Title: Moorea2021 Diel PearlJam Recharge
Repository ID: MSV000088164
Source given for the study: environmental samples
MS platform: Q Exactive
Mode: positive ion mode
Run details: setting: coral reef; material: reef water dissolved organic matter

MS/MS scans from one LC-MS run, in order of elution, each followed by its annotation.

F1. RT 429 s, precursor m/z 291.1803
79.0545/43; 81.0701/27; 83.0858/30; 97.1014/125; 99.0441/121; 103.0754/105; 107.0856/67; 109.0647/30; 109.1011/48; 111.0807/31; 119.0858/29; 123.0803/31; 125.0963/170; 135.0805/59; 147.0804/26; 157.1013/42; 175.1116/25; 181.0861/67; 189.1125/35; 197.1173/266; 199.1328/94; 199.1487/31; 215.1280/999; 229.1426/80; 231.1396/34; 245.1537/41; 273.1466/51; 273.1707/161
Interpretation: Ion C14H27O6+, likely [M+H]+ of C14H26O6; structure open.
Peaks:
- m/z 79.0545 C6H7+
- m/z 97.1014 C7H13+
- m/z 99.0441 C5H7O2+
- m/z 103.0754 C5H11O2+
- m/z 107.0856 C8H11+
- m/z 109.1011 C8H13+
- m/z 125.0963 C8H13O+
- m/z 135.0805 C9H11O+
- m/z 157.1013 C12H13+
- m/z 197.1173 C11H17O3+ (loss of C3H10O3)
- m/z 199.1328 C11H19O3+ (loss of C3H8O3)
- m/z 215.1280 C11H19O4+ (loss of C3H8O2)
- m/z 273.1707 C14H25O5+ (loss of H2O)
Candidates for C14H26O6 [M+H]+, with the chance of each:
- O=C(CCCCCCCC(=O)OCCCO)OCCO (in silico) 0.10
- COCCOCCOC(=O)CCCCCCCC(=O)O (in silico) 0.05
- something else 0.85

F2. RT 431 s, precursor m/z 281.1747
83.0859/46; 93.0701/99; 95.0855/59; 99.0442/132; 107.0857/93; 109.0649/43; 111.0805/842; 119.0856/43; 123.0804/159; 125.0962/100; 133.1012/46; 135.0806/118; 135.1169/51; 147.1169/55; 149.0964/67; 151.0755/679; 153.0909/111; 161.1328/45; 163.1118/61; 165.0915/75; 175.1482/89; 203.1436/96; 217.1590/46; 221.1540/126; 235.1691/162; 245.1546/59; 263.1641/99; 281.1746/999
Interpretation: Ion formula C16H25O4+; adduct and structure open.
Peaks:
- m/z 83.0859 C6H11+
- m/z 93.0701 C7H9+
- m/z 95.0855 C7H11+
- m/z 99.0442 C5H7O2+
- m/z 107.0857 C8H11+
- m/z 109.0649 C7H9O+
- m/z 111.0805 C7H11O+
- m/z 119.0856 C9H11+
- m/z 123.0804 C8H11O+
- m/z 125.0962 C8H13O+
- m/z 133.1012 C10H13+
- m/z 135.0806 C9H11O+
- m/z 135.1169 C10H15+
- m/z 147.1169 C11H15+
- m/z 149.0964 C10H13O+
- m/z 151.0755 C9H11O2+
- m/z 153.0909 C9H13O2+
- m/z 161.1328 C12H17+
- m/z 163.1118 C11H15O+
- m/z 165.0915 C10H13O2+
- m/z 175.1482 C13H19+
- m/z 203.1436 C14H19O+ (loss of C2H6O3)
- m/z 217.1590 C15H21O+ (loss of CH2O2 + H2O)
- m/z 221.1540 C14H21O2+ (loss of C2H4O2)
- m/z 235.1691 C15H23O2+ (loss of CH2O2)
- m/z 245.1546 C16H21O2+ (loss of 2 H2O)
- m/z 263.1641 C16H23O3+ (loss of H2O)
- m/z 281.1746 C16H25O4+ (precursor)

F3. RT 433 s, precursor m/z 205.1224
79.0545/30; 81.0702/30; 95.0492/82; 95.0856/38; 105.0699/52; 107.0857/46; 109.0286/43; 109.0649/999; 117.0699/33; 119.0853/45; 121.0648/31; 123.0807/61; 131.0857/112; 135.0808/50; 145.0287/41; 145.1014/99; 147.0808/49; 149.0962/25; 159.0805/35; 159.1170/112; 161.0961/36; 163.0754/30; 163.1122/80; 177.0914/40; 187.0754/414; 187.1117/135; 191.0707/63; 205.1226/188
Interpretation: Ion formula C13H17O2+; adduct and structure open.
Peaks:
- m/z 95.0492 C6H7O+
- m/z 105.0699 C8H9+
- m/z 107.0857 C8H11+ (loss of C5H6O2)
- m/z 109.0286 C6H5O2+ (loss of C7H12)
- m/z 109.0649 C7H9O+ (loss of C6H8O)
- m/z 119.0853 C9H11+ (loss of C4H6O2)
- m/z 123.0807 C8H11O+ (loss of C5H6O)
- m/z 131.0857 C10H11+ (loss of C3H6O2)
- m/z 135.0808 C9H11O+ (loss of C4H6O)
- m/z 145.1014 C11H13+ (loss of C2H4O2)
- m/z 147.0808 C10H11O+ (loss of C3H6O)
- m/z 159.1170 C12H15+ (loss of CH2O2)
- m/z 163.1122 C11H15O+ (loss of C2H2O)
- m/z 187.1117 C13H15O+ (loss of H2O)
- m/z 205.1226 C13H17O2+ (precursor)

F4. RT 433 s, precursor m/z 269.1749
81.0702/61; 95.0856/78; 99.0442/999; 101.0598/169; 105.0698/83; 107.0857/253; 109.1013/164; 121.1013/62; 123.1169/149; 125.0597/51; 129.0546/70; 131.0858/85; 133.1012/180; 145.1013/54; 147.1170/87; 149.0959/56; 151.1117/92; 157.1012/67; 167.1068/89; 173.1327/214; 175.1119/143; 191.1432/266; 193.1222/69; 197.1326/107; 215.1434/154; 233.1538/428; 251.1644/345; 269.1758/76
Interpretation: Ion formula C15H25O4+; adduct and structure open.
Peaks:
- m/z 81.0702 C6H9+
- m/z 95.0856 C7H11+
- m/z 99.0442 C5H7O2+
- m/z 101.0598 C5H9O2+
- m/z 105.0698 C8H9+
- m/z 107.0857 C8H11+
- m/z 109.1013 C8H13+
- m/z 121.1013 C9H13+
- m/z 123.1169 C9H15+
- m/z 125.0597 C7H9O2+
- m/z 129.0546 C6H9O3+
- m/z 131.0858 C10H11+
- m/z 133.1012 C10H13+
- m/z 145.1013 C11H13+
- m/z 147.1170 C11H15+
- m/z 149.0959 C10H13O+
- m/z 151.1117 C10H15O+
- m/z 157.1012 C12H13+
- m/z 167.1068 C10H15O2+
- m/z 173.1327 C13H17+ (loss of C2H8O4)
- m/z 175.1119 C12H15O+ (loss of C3H10O3)
- m/z 191.1432 C13H19O+ (loss of C2H6O3)
- m/z 193.1222 C12H17O2+ (loss of C3H8O2)
- m/z 197.1326 C15H17+ (loss of H8O4)
- m/z 215.1434 C15H19O+ (loss of 3 H2O)
- m/z 233.1538 C15H21O2+ (loss of 2 H2O)
- m/z 251.1644 C15H23O3+ (loss of H2O)
- m/z 269.1758 C15H25O4+ (precursor)

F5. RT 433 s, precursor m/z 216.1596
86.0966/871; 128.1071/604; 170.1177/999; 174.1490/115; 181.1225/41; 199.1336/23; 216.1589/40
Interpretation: Best structure, with high confidence: Ethyl 3-(N-butylacetamido)propionate, CCCCN(CCC(=O)OCC)C(C)=O (C11H21NO3, [M+H]+). Likely class: Carboxylic acids and derivatives.
Peaks:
- m/z 86.0966 C5H12N+
- m/z 128.1071 C7H14NO+ (*CN(CCCC)C(C)=O)
- m/z 170.1177 C9H16NO2+ (loss of C2H6O)
- m/z 174.1490 C9H20NO2+ (loss of C2H2O)
- m/z 181.1225 C11H17O2+ (loss of H2O + NH3)
- m/z 216.1589 C11H22NO3+ (precursor)
Candidates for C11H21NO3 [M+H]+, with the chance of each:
- Ethyl 3-(N-butylacetamido)propionate, CCCCN(CCC(=O)OCC)C(C)=O 0.96
- something else 0.04

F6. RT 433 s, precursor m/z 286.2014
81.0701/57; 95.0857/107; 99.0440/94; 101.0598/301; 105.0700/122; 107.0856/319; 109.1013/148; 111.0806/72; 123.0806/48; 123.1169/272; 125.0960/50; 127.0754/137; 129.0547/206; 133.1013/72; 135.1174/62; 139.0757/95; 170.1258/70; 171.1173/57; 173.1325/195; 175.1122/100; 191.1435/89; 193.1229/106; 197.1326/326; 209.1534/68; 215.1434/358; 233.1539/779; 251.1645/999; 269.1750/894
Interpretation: Ion C15H28NO4+, likely [M+NH4]+ of C15H24O4; structure open.
Peaks:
- m/z 81.0701 C6H9+
- m/z 95.0857 C7H11+
- m/z 99.0440 C5H7O2+
- m/z 101.0598 C5H9O2+
- m/z 105.0700 C8H9+
- m/z 107.0856 C8H11+
- m/z 109.1013 C8H13+
- m/z 111.0806 C7H11O+
- m/z 123.0806 C8H11O+
- m/z 123.1169 C9H15+
- m/z 125.0960 C8H13O+
- m/z 127.0754 C7H11O2+
- m/z 129.0547 C6H9O3+
- m/z 133.1013 C10H13+
- m/z 135.1174 C10H15+
- m/z 139.0757 C8H11O2+
- m/z 171.1173 C13H15+
- m/z 173.1325 C13H17+
- m/z 175.1122 C12H15O+
- m/z 191.1435 C13H19O+ (loss of C2H9NO3)
- m/z 193.1229 C12H17O2+ (loss of C3H11NO2)
- m/z 197.1326 C15H17+ (loss of H11NO4)
- m/z 209.1534 C13H21O2+ (loss of C2H7NO2)
- m/z 215.1434 C15H19O+ (loss of H9NO3)
- m/z 233.1539 C15H21O2+ (loss of 2 H2O + NH3)
- m/z 251.1645 C15H23O3+ (loss of H2O + NH3)
- m/z 269.1750 C15H25O4+ (loss of NH3)

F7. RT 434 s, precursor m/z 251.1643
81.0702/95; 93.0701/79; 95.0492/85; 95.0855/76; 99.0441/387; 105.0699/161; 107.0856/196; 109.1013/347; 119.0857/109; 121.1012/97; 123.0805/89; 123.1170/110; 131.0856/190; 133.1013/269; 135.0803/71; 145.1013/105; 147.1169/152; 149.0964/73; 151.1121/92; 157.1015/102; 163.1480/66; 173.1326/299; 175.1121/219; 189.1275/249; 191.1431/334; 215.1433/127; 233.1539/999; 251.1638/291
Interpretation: Ion formula C15H23O3+; adduct and structure open.
Peaks:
- m/z 81.0702 C6H9+
- m/z 93.0701 C7H9+
- m/z 95.0492 C6H7O+
- m/z 95.0855 C7H11+
- m/z 99.0441 C5H7O2+
- m/z 105.0699 C8H9+
- m/z 107.0856 C8H11+
- m/z 109.1013 C8H13+
- m/z 119.0857 C9H11+
- m/z 121.1012 C9H13+
- m/z 123.0805 C8H11O+
- m/z 123.1170 C9H15+
- m/z 131.0856 C10H11+
- m/z 133.1013 C10H13+
- m/z 135.0803 C9H11O+
- m/z 145.1013 C11H13+
- m/z 147.1169 C11H15+
- m/z 149.0964 C10H13O+
- m/z 151.1121 C10H15O+
- m/z 157.1015 C12H13+ (loss of C3H10O3)
- m/z 163.1480 C12H19+ (loss of C3H4O3)
- m/z 173.1326 C13H17+ (loss of C2H6O3)
- m/z 175.1121 C12H15O+ (loss of C3H8O2)
- m/z 189.1275 C13H17O+ (loss of C2H6O2)
- m/z 191.1431 C13H19O+ (loss of C2H4O2)
- m/z 215.1433 C15H19O+ (loss of 2 H2O)
- m/z 233.1539 C15H21O2+ (loss of H2O)
- m/z 251.1638 C15H23O3+ (precursor)

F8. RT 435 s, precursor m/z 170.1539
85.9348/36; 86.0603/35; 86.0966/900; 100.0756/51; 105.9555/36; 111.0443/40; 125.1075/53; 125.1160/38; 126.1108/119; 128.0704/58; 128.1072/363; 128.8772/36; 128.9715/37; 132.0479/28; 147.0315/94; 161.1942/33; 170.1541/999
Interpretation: Ion formula C10H20NO+; adduct and structure open. May be an in-source fragment.
Peaks:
- m/z 86.0966 C5H12N+ (loss of C5H8O)
- m/z 100.0756 C5H10NO+ (loss of C5H10)
- m/z 128.1072 C7H14NO+ (loss of C3H6)
- m/z 170.1541 C10H20NO+ (precursor)
